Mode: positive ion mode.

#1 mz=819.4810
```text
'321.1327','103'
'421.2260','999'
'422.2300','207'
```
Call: Ion formula C36H78NaO14P2+; adduct and structure open. Class: Organic phosphoric acids and derivatives. Confidence 0.99. Observed at 5.3 min.
Candidates for C18H39O7P [2M+Na]+, with the chance of each: Tri(butoxyethyl)phosphate, CCCCOCCOP(=O)(OCCOCCCC)OCCOCCCC 0.30; not listed 0.70

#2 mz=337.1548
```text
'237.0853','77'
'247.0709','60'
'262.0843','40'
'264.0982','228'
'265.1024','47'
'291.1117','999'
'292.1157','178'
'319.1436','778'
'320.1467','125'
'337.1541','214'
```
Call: Fragments: 319.1436 C18H18F3N2+, 291.1117 C16H14F3N2+, 264.0982 C15H13F3N+, 262.0843 C15H11F3N+, 247.0709 C15H10F3+, 237.0853 C12H11F2N2O+. Formula C18H19F3N2O ([M+H]+), rings plus double bonds: 9. No structure assigned. Observed at 0.9 min.

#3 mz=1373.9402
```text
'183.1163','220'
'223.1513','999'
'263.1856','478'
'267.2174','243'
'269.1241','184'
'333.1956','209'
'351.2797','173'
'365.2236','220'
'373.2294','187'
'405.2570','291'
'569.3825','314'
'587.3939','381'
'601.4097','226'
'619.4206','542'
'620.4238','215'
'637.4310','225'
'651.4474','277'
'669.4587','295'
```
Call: Assigned ions: 405.2570 C31H33+, 263.1856 C13H27O5+, 223.1513 C10H23O5+, 183.1163 C14H15+. [M+H]+, C74H132O22, COC1CC(O)CC(=O)OC(C(C)C(O)C(C)CCC2CC(OC)CC(C)O2)C(C)C(O)CC(O)C(C)C(OC)CC2CC=CC(CC(OC)CC(O)CC(=O)OC(C(C)C(O)C(C)CCC3CC(OC)CC(C)O3)C(C)C(O)CC(O)C(C)C(OC)CC3CC=CC(C1)O3)O2, Symplocolide A [level 2]. Compound class: Phenylpropanoids and polyketides / Macrolides and analogues. Observed at 6.7 min.

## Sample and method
Species: Cyanobacteria
MS platform: maXis
Sample: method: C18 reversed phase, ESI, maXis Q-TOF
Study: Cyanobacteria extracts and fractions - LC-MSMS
